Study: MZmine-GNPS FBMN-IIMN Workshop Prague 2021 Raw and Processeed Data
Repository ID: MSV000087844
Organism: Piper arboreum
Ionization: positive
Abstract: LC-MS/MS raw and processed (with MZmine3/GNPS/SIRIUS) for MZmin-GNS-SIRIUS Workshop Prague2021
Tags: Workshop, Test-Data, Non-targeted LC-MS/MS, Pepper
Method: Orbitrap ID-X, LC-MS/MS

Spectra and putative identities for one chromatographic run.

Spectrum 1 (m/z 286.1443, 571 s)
strong (>30%): 135.0437 [C8H7O2+] 201.0542 [C12H9O3+ (*C(=O)C=CC=Cc1ccc2c(c1)OCO2)]
medium (5-30%): 69.0695 [C5H9+] 112.0755 [C6H10NO+ (*C(=O)N1CCCCC1)] 115.0538 [C9H7+] 143.0486 [C10H7O+] 171.0437 [C11H7O2+] 173.0593 [C11H9O2+ (*C=CC=Cc1ccc2c(c1)OCO2)]
weak (<5%): 84.0809 [C5H10N+ tetrahydropyridinium (piperidine type)] 115.9638 116.9715 159.0441 [C10H7O2+]
Annotation?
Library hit: Piperine; C17H19NO3; [M+H]+; O=C(C=CC=Cc1ccc2c(c1)OCO2)N1CCCCC1. No standard was run, so an isomer is possible.

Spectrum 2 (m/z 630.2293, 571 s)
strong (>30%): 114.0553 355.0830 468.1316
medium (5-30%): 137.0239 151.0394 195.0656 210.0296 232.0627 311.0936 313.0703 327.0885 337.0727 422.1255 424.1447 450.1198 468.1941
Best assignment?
No annotation.

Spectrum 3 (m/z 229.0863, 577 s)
strong (>30%): 55.0176 [C3H3O+]
medium (5-30%): 55.9342 56.9348 90.9476 143.0490 [C10H7O+] 143.0853 [C11H11+] 153.0685 [C12H9+] 171.0805 [C12H11O+] 173.0598 [C11H9O2+] 185.0601 [C12H9O2+] 199.0748 [C13H11O2+] 229.0849 [C14H13O3+ (precursor)]
weak (<5%): 60.0807 72.9372 73.9449 113.9631 115.0546 [C9H7+] 118.0955 128.0621 128.9503 181.0639 201.0551
What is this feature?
Ion formula C14H13O3+; adduct and structure open. Confidence 0.99.

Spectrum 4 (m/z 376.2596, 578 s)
strong (>30%): 209.1285 [C11H17N2O2+] 292.2025 [C18H28O3+•] 293.1865 [C19H23N3+•] 302.1864 376.2595 [C21H34N3O3+ (precursor)]
medium (5-30%): 126.0547 [C6H8NO2+] 210.1126 [C11H16NO3+] 218.1291 219.1132 275.1758 [C16H23N2O2+]
weak (<5%): 125.0709 208.1453 274.1913 [C16H24N3O+] 358.2475 [C21H32N3O2+]
Best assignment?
Ion formula C21H34N3O3+; adduct and structure open. Confidence 0.94.

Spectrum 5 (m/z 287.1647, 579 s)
strong (>30%): 165.0546 [C9H9O3+]
medium (5-30%): 81.0695 [C6H9+] 109.1009 [C8H13+] 123.1166 [C9H15+] 135.0437 [C8H7O2+]
weak (<5%): 67.0540 69.0695 [C5H9+] 84.9596 93.0695 95.0852 100.9566 105.0334 105.0700 109.0645 117.9593 118.9673 121.1009 [C9H13+] 137.0601 189.0548 199.0748 202.0571 212.8817
What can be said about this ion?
Ion formula C18H23O3+; adduct and structure open. Confidence 0.93.

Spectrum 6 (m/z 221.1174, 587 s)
strong (>30%): 69.0695 [C5H9+] 165.0543 [C9H9O3+]
medium (5-30%): 91.0539 [C7H7+] 95.0488 [C6H7O+] 105.0331 [C7H5O+] 107.0488 [C7H7O+] 109.0644 [C7H9O+] 121.0280 [C7H5O2+] 133.0280 [C8H5O2+] 135.0437 [C8H7O2+] 137.0594 [C8H9O2+] 151.0386 [C8H7O3+] 189.0908 [C12H13O2+]
weak (<5%): 67.0539 77.0382 [C6H5+] 79.0539 [C6H7+] 81.0695 [C6H9+] 93.0695 121.0644 147.0437 153.0543
Annotation?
C13H17O3+; most likely C13H16O3 as [M+H]+. No structure assigned. Class: Benzene and substituted derivatives. Confidence 0.99.
Structure candidates for C13H16O3 [M+H]+, most likely first: COC(=O)c1ccc(O)c(CC=C(C)C)c1 48%; none of these 52%

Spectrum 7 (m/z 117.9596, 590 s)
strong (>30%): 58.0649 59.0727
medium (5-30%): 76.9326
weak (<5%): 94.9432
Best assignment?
Unassigned.

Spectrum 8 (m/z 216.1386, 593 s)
strong (>30%): 68.0491 [C4H6N+] 91.0538 [C7H7+] 96.0440 [C5H6NO+] 119.0852 [C9H11+] 135.0675 [C8H9NO+•]
medium (5-30%): 55.0176 [C3H3O+] 70.0648 [C4H8N+] 79.0539 [C6H7+] 81.0695 [C6H9+] 105.0695 [C8H9+] 106.0647 [C7H8N+] 107.0488 [C7H7O+] 117.0696 [C9H9+] 132.0567 147.0801 [C10H11O+]
weak (<5%): 69.0332 69.0570 93.0695 [C7H9+] 95.0488 [C6H7O+] 124.0753 [C7H10NO+] 129.0695 134.0597
Which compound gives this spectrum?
C14H18NO+; most likely C14H17NO as [M+H]+. No structure assigned. Confidence 0.95.
Structure candidates for C14H17NO [M+H]+, most likely first: CC=CC=CC=CC=CC(=O)N1C=CCC1 (in silico) 14%; none of these 86%

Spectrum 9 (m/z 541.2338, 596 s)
strong (>30%): 201.0542 [C12H9O3+] 272.1283 [C16H18NO3+]
medium (5-30%): 98.0601 [C5H8NO+] 135.0439 [C8H7O2+] 152.0205 166.9010 184.8372 206.7987 270.1118 [C16H16NO3+] 382.2220
Identity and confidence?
C32H33N2O6+; most likely C32H32N2O6 as [M+H]+. No structure assigned. Class: Benzodioxoles. Confidence 0.94.

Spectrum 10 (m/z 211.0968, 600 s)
strong (>30%): 137.0593 [C8H9O2+]
medium (5-30%): 91.0539 [C7H7+] 95.0487 [C6H7O+] 105.0701 [C8H9+] 109.0641 [C7H9O+] 113.0704 119.9565 120.9642 122.0356 [C7H6O2+•]
Identity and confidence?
Ion formula C11H15O4+; adduct and structure open. Possibly formed in the source. Confidence 1.00.

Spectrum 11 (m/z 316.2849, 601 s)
strong (>30%): 73.0280 [C3H5O2+] 88.0753 [C4H10NO+] 102.0910 [C5H12NO+] 244.2634 [C15H34NO+] 270.2791 [C17H36NO+]
medium (5-30%): 70.0648 [C4H8N+] 71.0852 [C5H11+] 95.0852 [C7H11+] 116.0703 [C5H10NO2+] 122.8726 178.1034 226.2531 [C15H32N+] 316.2842 [C18H38NO3+ (precursor)]
What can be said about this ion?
Ion formula C18H38NO3+; adduct and structure open. Confidence 0.99.

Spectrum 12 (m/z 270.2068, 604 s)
strong (>30%): 93.0695 [C7H9+] 95.0851 [C7H11+] 105.0695 [C8H9+] 119.0852 [C9H11+] 133.1009 [C10H13+] 175.1480 [C13H19+]
medium (5-30%): 69.0696 [C5H9+] 79.0538 [C6H7+] 81.0696 [C6H9+] 83.0852 [C6H11+] 91.0541 [C7H7+] 97.0643 [C6H9O+] 107.0852 [C8H11+] 109.1010 [C8H13+] 121.0646 [C8H9O+] 121.1008 [C9H13+] 137.0957 [C9H13O+] 147.1166 [C11H15+] 165.0904 173.1323 [C13H17+] 179.1061 189.1638 [C14H21+]
What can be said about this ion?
C15H28NO3+; most likely C15H24O3 as [M+NH4]+. No structure assigned. Confidence 0.96.

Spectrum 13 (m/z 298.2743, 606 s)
strong (>30%): 57.0699 [C4H9+] 67.0542 [C5H7+] 69.0698 [C5H9+] 71.0855 [C5H11+] 81.0699 [C6H9+] 83.0855 [C6H11+] 95.0855 [C7H11+] 109.1012 [C8H13+]
medium (5-30%): 79.0542 [C6H7+] 85.1011 [C6H13+] 91.0543 [C7H7+] 93.0699 [C7H9+] 97.1012 [C7H13+] 105.0699 [C8H9+] 107.0856 [C8H11+] 111.0806 [C7H11O+] 119.0856 [C9H11+] 121.1013 [C9H13+] 123.1170 [C9H15+] 133.1013 [C10H13+] 147.1174 [C11H15+] 161.1332
Which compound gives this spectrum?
Ion formula C18H36NO2+; adduct and structure open. Confidence 1.00.

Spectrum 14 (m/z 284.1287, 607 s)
strong (>30%): 135.0439 [C8H7O2+] 201.0546 [C12H9O3+]
medium (5-30%): 82.0649 [C5H8N+] 110.0599 [C6H8NO+] 113.9634 115.0541 [C9H7+] 143.0490 [C10H7O+] 159.0440 [C10H7O2+] 171.0441 [C11H7O2+] 173.0596 [C11H9O2+]
weak (<5%): 67.0541 [C5H7+] 82.0285 149.0834 201.0762
Annotation?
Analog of Piperine (O=C(C=CC=Cc1ccc2c(c1)OCO2)N1CCCCC1); mass difference -2.0157, -H2. Ion C17H18NO3+, neutral C17H17NO3. Reads as two fewer hydrogens (one more ring or double bond).

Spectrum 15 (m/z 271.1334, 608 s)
strong (>30%): 133.0279 [C8H5O2+] 135.0435 [C8H7O2+] 151.0385 [C8H7O3+]
medium (5-30%): 69.0331 [C4H5O+] 77.0381 [C6H5+] 91.0537 [C7H7+] 93.0694 [C7H9+] 95.0486 [C6H7O+] 97.0643 [C6H9O+] 105.0694 [C8H9+] 107.0852 [C8H11+] 109.0645 [C7H9O+] 119.0857 [C9H11+] 131.0850 [C10H11+] 144.0566 145.0643 [C10H9O+] 147.0436 [C9H7O2+] 159.0804 [C11H11O+] 173.0598 [C11H9O2+] 175.0747 [C11H11O2+] 187.0745 [C12H11O2+] 213.0907 [C14H13O2+]
What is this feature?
Tentative composition C17H19O3+. Confidence 0.78.

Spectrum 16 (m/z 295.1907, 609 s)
strong (>30%): 57.0696 [C4H9+] 85.0280 [C4H5O2+] 101.0229 [C4H5O3+] 133.1009 [C10H13+] 137.0595 [C8H9O2+] 139.1115 [C9H15O+] 175.1118 [C12H15O+] 193.1223 [C12H17O2+]
medium (5-30%): 57.0332 [C3H5O+] 73.0280 [C3H5O2+] 83.0488 [C5H7O+] 83.0852 [C6H11+] 119.0853 [C9H11+] 121.1009 [C9H13+] 137.0959 [C9H13O+] 147.1166 [C11H15+] 151.1114 [C10H15O+] 161.0959 [C11H13O+] 165.0545 [C9H9O3+] 179.1068 [C11H15O2+] 203.1067 221.1175 [C13H17O3+]
Annotation?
Ion formula C17H27O4+; adduct and structure open. Confidence 1.00.

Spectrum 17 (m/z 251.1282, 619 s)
strong (>30%): 57.0697 [C4H9+] 81.0695 [C6H9+]
medium (5-30%): 68.9968 [C3HO2+] 69.0695 [C5H9+] 79.0538 [C6H7+] 97.0644 [C6H9O+] 107.0852 [C8H11+] 135.0438 [C8H7O2+] 149.0594 [C9H9O2+] 159.1165 [C12H15+] 177.1273 [C12H17O+]
weak (<5%): 91.0539 93.0695 [C7H9+] 105.0694 107.0490 119.0852 [C9H11+] 121.0646 121.1009 131.0851 135.0803 135.1165 144.0932
What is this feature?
C14H19O4+; most likely C14H18O4 as [M+H]+. No structure assigned. Confidence 0.99.
Structure candidates for C14H18O4 [M+H]+, most likely first: 3,6-ditert-butylfuro[3,2-b]furan-2,5-dione, CC(C)(C)C1=C2OC(=O)C(C(C)(C)C)=C2OC1=O 10%; 1,4-ditert-butylfuro[3,4-c]furan-3,6-dione, CC(C)(C)C1=C2C(=O)OC(C(C)(C)C)=C2C(=O)O1 7%; C=CC1(C)COC(=O)C12OC(C(C)CC)=CC2=O 6%; none of these 77%

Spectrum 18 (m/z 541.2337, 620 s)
strong (>30%): 201.0544 [C12H9O3+] 270.1128 [C16H16NO3+] 272.1283 [C16H18NO3+]
medium (5-30%): 96.0440 [C5H6NO+] 98.0595 [C5H8NO+] 135.0438 [C8H7O2+] 175.0388 [C10H7O3+] 227.0707 246.1130
weak (<5%): 72.0804 [C4H10N+] 89.0596 168.1647 169.0648 [C12H9O+] 171.0433 199.0760 201.0327 201.0871 205.1639 244.0976 391.3044
Best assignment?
Ion formula C32H33N2O6+; adduct and structure open. Class: Benzodioxoles. Confidence 0.95.

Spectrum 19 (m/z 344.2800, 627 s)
strong (>30%): 73.0281 [C3H5O2+]
medium (5-30%): 70.0648 [C4H8N+] 116.0703 [C5H10NO2+] 226.2534 298.2744 [C18H36NO2+]
weak (<5%): 83.0854 89.0596 130.0862 [C6H12NO2+] 139.0762 272.2592
Identity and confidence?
Tentative composition C19H38NO4+. Confidence 0.74.

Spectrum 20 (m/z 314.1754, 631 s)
strong (>30%): 86.0962 [C5H12N+] 187.0752 [C12H11O2+]
medium (5-30%): 69.0696 [C5H9+] 84.0806 [C5H10N+] 112.0755 [C6H10NO+] 129.0697 [C10H9+] 135.0439 [C8H7O2+] 140.1068 [C8H14NO+] 157.0645 [C11H9O+] 173.0596 [C11H9O2+] 185.0597 [C12H9O2+] 229.0860 [C14H13O3+]
weak (<5%): 171.0803 [C12H11O+] 199.0754 201.0543 201.0909 [C13H13O2+]
Best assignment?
Ion formula C19H24NO3+; adduct and structure open. Confidence 0.95.

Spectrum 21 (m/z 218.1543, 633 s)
strong (>30%): 55.0540 [C4H7+] 68.0491 [C4H6N+] 79.0538 [C6H7+] 96.0440 [C5H6NO+] 107.0487 [C7H7O+] 135.0675 [C8H9NO+•]
medium (5-30%): 67.0539 [C5H7+] 69.0569 91.0538 [C7H7+] 93.0695 [C7H9+] 95.0488 [C6H7O+] 106.0648 [C7H8N+] 107.0852 [C8H11+]
weak (<5%): 55.0176 [C3H3O+] 55.9342 70.0648 [C4H8N+] 81.0695 [C6H9+] 94.0648 105.0695 128.9502 134.0597 150.1275 [C10H16N+]
Annotation?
C14H20NO+; most likely C14H19NO as [M+H]+. No structure assigned. Confidence 0.73.
Structure candidates for C14H19NO [M+H]+, most likely first: CCCC=CC=CC=CC(=O)N1C=CCC1 (in silico) 12%; 7-pent-1-en-2-yl-1,6,9,9a-tetrahydroquinolizin-4-one, C=C(CCC)C1=CCC2CC=CC(=O)N2C1 5%; none of these 83%

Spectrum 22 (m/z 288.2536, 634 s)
strong (>30%): 88.0752 [C4H10NO+] 106.0858 [C4H12NO2+]
medium (5-30%): 57.0696 [C4H9+] 70.0648 [C4H8N+] 227.2006 [C14H27O2+]
weak (<5%): 71.0851 [C5H11+] 81.0695 [C6H9+] 95.0851 [C7H11+] 109.1009 [C8H13+]
What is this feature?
[M+H]+ of Lauryl diethanolamide (C16H33NO3); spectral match. CCCCCCCCCCCC(=O)N(CCO)CCO Chain isomers are possible.

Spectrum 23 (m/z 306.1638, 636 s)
strong (>30%): 106.0647 [C7H8N+]
medium (5-30%): 59.9899 [CH2NS+] 86.0597 [C4H8NO+] 102.0368 [C4H8NS+] 145.0429 [C5H9N2OS+] 208.0539 [C9H10N3OS+]
weak (<5%): 98.0601 116.0523
Identity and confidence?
Best structure, with high confidence: buprofezin, CC(C)N1C(=O)N(c2ccccc2)CSC1=NC(C)(C)C (C16H23N3OS, [M+H]+). Confidence 0.97.
Structure candidates for C16H23N3OS [M+H]+, most likely first: buprofezin, CC(C)N1C(=O)N(c2ccccc2)CSC1=NC(C)(C)C 97%; none of these 3%

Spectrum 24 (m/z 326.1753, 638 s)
strong (>30%): 98.0596 [C5H8NO+] 135.0436 [C8H7O2+]
medium (5-30%): 67.0539 [C5H7+] 70.0647 [C4H8N+] 72.0804 [C4H10N+] 120.0566 187.0748 [C12H11O2+] 191.1299 [C12H17NO+•]
weak (<5%): 79.0540 81.0695 [C6H9+] 93.0693 95.0851 113.0830 126.0910 131.0487 137.0831 161.0596 [C10H9O2+] 190.1219
What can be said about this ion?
Ion formula C20H24NO3+; adduct and structure open. Confidence 0.99.

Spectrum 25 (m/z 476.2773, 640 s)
strong (>30%): 81.0693 [C6H9+] 93.0693 [C7H9+] 95.0850 [C7H11+] 109.1006 [C8H13+] 335.2576 [C21H35O3+]
medium (5-30%): 69.0694 [C5H9+] 79.0537 [C6H7+] 83.0850 [C6H11+] 91.0537 [C7H7+] 105.0694 [C8H9+] 107.0849 [C8H11+] 119.0849 [C9H11+] 121.1006 [C9H13+] 123.1162 [C9H15+] 131.0848 [C10H11+] 133.1005 [C10H13+] 135.1162 [C10H15+] 145.1006 [C11H13+] 147.1163 [C11H15+] 149.1319 [C11H17+] 173.1320 [C13H17+] 304.2631 [C20H34NO+]
What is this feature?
Fragments are those of a lysophosphatidylethanolamine. Mass fits LPE 18:3, C23H42NO7P, as [M+H]+. Double-bond position and branching are not determined.
